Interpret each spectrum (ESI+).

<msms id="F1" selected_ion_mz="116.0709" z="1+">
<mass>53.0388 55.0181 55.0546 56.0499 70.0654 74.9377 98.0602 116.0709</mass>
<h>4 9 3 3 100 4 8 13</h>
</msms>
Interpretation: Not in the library, but it fragments like 5-aminolevulinic acid (NCC(=O)CCC(=O)O) offset by -15.9949 = -O. (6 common, 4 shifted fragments) So [M+H]+ of C5H9NO2. Reads as one oxygen fewer (a deoxy form). The scaffold is a hypothesis. Retention 4 s. Energy setting: 40.
Assigned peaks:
  116.0709 C5H10NO2+ precursor
  98.0602 C5H8NO+ (H2O lost)
  70.0654 C4H8N+ (CH2O2 lost)
  56.0499 C3H6N+ (C2H4O2 lost)
  55.0546 C4H7+ (CH3NO2 lost)
  55.0181 C3H3O+ (C2H7NO lost)
  53.0388 C4H5+ (CH5NO2 lost)

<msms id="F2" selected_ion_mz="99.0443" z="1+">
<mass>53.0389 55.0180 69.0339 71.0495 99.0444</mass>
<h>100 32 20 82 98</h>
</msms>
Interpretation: The ion is C5H7O2+. Retention 7 s. Energy setting: 40.
Assigned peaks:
  99.0444 C5H7O2+ precursor
  71.0495 C4H7O+ (CO lost)
  69.0339 C4H5O+ (CH2O lost)
  55.0180 C3H3O+ (C2H4O lost)
  53.0389 C4H5+ (CH2O2 lost)
Ranked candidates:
  Levulinic acid, CC(=O)CCC(=O)O as [M+H-H2O]+, p=0.12
  3-methylcyclobutane-1,2-dione, CC1CC(=O)C1=O as [M+H]+, p=0.04
  other, p=0.84

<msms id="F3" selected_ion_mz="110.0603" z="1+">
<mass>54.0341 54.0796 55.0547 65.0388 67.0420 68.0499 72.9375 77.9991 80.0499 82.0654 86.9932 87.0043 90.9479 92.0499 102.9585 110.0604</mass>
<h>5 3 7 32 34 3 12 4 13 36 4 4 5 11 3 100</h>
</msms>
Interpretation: The ion is C6H8NO+. Retention 15 s. Energy setting: 40.
Assigned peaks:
  110.0604 C6H8NO+ precursor
  92.0499 C6H6N+ (H2O lost)
  82.0654 C5H8N+ (CO lost)
  80.0499 C5H6N+ (CH2O lost)
  68.0499 C4H6N+ (C2H2O lost)
  65.0388 C5H5+ (CH3NO lost)
  55.0547 C4H7+ (C2HNO lost)
  54.0341 C3H4N+ (C3H4O lost)

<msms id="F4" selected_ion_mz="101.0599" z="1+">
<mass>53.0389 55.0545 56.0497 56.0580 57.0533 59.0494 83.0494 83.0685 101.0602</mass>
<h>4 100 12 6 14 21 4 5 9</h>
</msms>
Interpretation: C5H9O2+; most likely C5H8O2 as [M+H]+. No structure assigned. Retention 25 s. Energy setting: 40.
Assigned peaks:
  101.0602 C5H9O2+ precursor
  83.0494 C5H7O+ (H2O lost)
  59.0494 C3H7O+ (C2H2O lost)
  55.0545 C4H7+ (CH2O2 lost)
Ranked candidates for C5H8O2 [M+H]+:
  5-valerolactone, O=C1CCCCO1, p=0.44
  Gamma-Valerolactone, CC1CCC(=O)O1, p=0.05
  other, p=0.51

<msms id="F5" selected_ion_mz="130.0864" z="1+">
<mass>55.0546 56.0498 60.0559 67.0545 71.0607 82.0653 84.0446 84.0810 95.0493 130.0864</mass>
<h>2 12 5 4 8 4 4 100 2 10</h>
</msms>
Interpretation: C6H12NO2+; most likely C6H11NO2 as [M+H]+. No structure assigned. Likely class: Carboxylic acids and derivatives. Retention 32 s. Energy setting: 40.
Assigned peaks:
  130.0864 C6H12NO2+ precursor
  84.0810 C5H10N+ (CH2O2 lost)
  56.0498 C3H6N+ (C3H6O2 lost)
Ranked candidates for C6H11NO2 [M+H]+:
  Pipecolic acid, O=C(O)C1CCCCN1, p=0.38
  cycloleucine, NC1(C(=O)O)CCCC1, p=0.04
  N-Methyl-L-proline, CN1CCCC1C(=O)O, p=0.04
  other, p=0.54

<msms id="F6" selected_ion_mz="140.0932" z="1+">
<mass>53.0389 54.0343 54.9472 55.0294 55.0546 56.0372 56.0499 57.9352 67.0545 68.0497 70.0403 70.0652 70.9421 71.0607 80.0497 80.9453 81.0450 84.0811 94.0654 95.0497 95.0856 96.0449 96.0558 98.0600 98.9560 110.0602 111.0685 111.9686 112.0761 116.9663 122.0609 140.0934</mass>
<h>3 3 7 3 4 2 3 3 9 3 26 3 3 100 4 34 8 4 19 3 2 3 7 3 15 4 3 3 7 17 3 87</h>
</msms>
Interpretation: C5H10N5+; most likely C5H9N5 as [M+H]+. No structure assigned. Retention 32 s. Energy setting: 40.
Assigned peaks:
  140.0934 C5H10N5+ precursor
  96.0558 C4H6N3+ (CH4N2 lost)
  81.0450 C4H5N2+ (CH5N3 lost)
  71.0607 C3H7N2+ (C2H3N3 lost)

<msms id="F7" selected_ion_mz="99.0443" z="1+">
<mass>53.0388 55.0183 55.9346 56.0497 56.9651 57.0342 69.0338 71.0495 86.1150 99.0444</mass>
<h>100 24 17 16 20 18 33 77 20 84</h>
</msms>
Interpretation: The ion is C5H7O2+. Retention 36 s. Energy setting: 40.
Assigned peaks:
  99.0444 C5H7O2+ precursor
  71.0495 C4H7O+ (CO lost)
  69.0338 C4H5O+ (CH2O lost)
  57.0342 C3H5O+ (C2H2O lost)
  55.0183 C3H3O+ (C2H4O lost)
  53.0388 C4H5+ (CH2O2 lost)
Ranked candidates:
  Levulinic acid, CC(=O)CCC(=O)O as [M+H-H2O]+, p=0.12
  3-methylcyclobutane-1,2-dione, CC1CC(=O)C1=O as [M+H]+, p=0.04
  other, p=0.84

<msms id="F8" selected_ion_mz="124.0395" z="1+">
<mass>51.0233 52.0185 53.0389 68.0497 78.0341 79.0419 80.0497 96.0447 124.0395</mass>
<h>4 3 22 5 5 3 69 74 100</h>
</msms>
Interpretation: Level 2: nicotinic acid | C6H5NO2 | [M+H]+ | c1ncccc1C(=O)O The spectrum does not separate it from Isonicotinic acid (O=C(O)c1ccncc1). Compound class: Pyridines and derivatives. Retention 38 s. Energy setting: 40.
Assigned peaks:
  124.0395 C6H6NO2+ precursor
  96.0447 C5H6NO+ (CO lost)
  80.0497 C5H6N+ (CO2 lost)
  78.0341 C5H4N+ (CH2O2 lost)
  68.0497 C4H6N+ (C2O2 lost)
  53.0389 C4H5+ (C2HNO2 lost)
  52.0185 C3H2N+ (C3H4O2 lost)

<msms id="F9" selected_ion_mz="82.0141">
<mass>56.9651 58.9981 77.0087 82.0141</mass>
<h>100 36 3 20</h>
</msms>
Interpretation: Unassigned. Retention 44 s. Energy setting: 40.

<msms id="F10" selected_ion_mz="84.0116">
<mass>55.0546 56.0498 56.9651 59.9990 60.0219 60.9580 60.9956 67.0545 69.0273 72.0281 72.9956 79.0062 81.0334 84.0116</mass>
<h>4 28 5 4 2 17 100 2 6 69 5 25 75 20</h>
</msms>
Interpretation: Not annotated. Retention 47 s. Energy setting: 40.

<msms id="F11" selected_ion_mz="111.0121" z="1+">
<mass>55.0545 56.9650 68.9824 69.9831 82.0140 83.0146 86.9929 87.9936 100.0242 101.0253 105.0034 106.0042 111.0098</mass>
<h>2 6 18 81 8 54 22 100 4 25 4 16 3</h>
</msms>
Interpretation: No annotation. Retention 49 s. Energy setting: 40.

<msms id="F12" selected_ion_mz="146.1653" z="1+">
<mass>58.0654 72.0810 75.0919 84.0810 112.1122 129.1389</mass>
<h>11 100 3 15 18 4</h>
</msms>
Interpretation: Neutral formula C7H19N3 ([M+H]+); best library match spermidine, SMILES NCCCCNCCCN. Belongs to Organic nitrogen compounds > Organonitrogen compounds. Retention 52 s. Energy setting: 40.
Assigned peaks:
  129.1389 C7H17N2+ (NH3 lost)
  75.0919 C3H11N2+ (C4H9N lost)
  72.0810 C4H10N+ (piece *CCCCN)
  58.0654 C3H8N+ (C4H12N2 lost)

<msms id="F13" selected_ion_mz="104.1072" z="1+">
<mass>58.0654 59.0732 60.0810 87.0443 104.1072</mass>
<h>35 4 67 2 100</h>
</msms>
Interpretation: Choline, C[N+](C)(C)CCO; C5H14NO, [M]+. No standard was run. Likely class: Organonitrogen compounds. Retention 54 s. Energy setting: 40.
Assigned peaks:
  104.1072 C5H14NO+ precursor
  60.0810 C3H10N+ protonated trimethylamine
  58.0654 C3H8N+ dimethyliminium
Ranked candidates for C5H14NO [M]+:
  Choline, C[N+](C)(C)CCO, p=0.93
  other, p=0.07

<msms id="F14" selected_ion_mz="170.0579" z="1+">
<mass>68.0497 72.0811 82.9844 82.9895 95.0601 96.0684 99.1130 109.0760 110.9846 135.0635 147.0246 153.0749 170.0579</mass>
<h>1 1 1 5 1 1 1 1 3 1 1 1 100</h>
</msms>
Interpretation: The ion is C6H13KNO2+. This ion alone may not settle the call. Retention 54 s. Energy setting: 40.
Assigned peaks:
  170.0579 C6H13KNO2+ precursor
  110.9846 C3H4KO2+ (C3H9N lost)
  82.9895 C2H4KO+ (C4H9NO lost)
  72.0811 C4H10N+ (C2H3KO2 lost)
  68.0497 C4H6N+

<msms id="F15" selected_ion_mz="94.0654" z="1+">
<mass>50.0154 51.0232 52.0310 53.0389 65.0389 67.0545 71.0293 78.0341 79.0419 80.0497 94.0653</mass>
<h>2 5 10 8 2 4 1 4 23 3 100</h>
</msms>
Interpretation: The ion is C6H8N+. Likely class: Pyridines and derivatives. Retention 56 s. Energy setting: 40.
Assigned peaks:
  94.0653 C6H8N+ precursor
  80.0497 C5H6N+ (CH2 lost)
  79.0419 C5H5N+•
  78.0341 C5H4N+ (CH4 lost)
  67.0545 C5H7+ (HCN lost)
  65.0389 C5H5+ (CH3N lost)
  53.0389 C4H5+ (C2H3N lost)
  51.0232 C4H3+ (C2H5N lost)

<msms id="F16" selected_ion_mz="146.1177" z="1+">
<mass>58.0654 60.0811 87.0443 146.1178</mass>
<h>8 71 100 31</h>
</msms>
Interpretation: The ion is C7H16NO2+. Retention 56 s. Energy setting: 40.
Assigned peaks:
  146.1178 C7H16NO2+ precursor
  87.0443 C4H7O2+ (C3H9N lost)
  60.0811 C3H10N+ (C4H6O2 lost)
  58.0654 C3H8N+ (C4H8O2 lost)

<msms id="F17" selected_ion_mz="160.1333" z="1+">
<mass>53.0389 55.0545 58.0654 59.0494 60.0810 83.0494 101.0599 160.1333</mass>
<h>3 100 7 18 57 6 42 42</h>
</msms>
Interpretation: The ion is C8H18NO2+. Retention 61 s. Energy setting: 40.
Assigned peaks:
  160.1333 C8H18NO2+ precursor
  101.0599 C5H9O2+ (C3H9N lost)
  83.0494 C5H7O+ (C3H11NO lost)
  60.0810 C3H10N+
  59.0494 C3H7O+
  58.0654 C3H8N+
  55.0545 C4H7+

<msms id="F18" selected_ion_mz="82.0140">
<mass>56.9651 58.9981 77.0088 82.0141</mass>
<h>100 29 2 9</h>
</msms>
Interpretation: Unassigned. Retention 61 s. Energy setting: 40.

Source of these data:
Species: Homo sapiens
Mass spectrometer: Thermo Fusion Tribrid Orbitrap
Sample: extract: 80% methanol with 0.1% formic acid; material: feces; treatment: defined diet; chromatography: Reversed phase; BEH C18 column (2.1 × 100 mm, 1.7 µm particle size; )
Data set: Global profiling for human feces
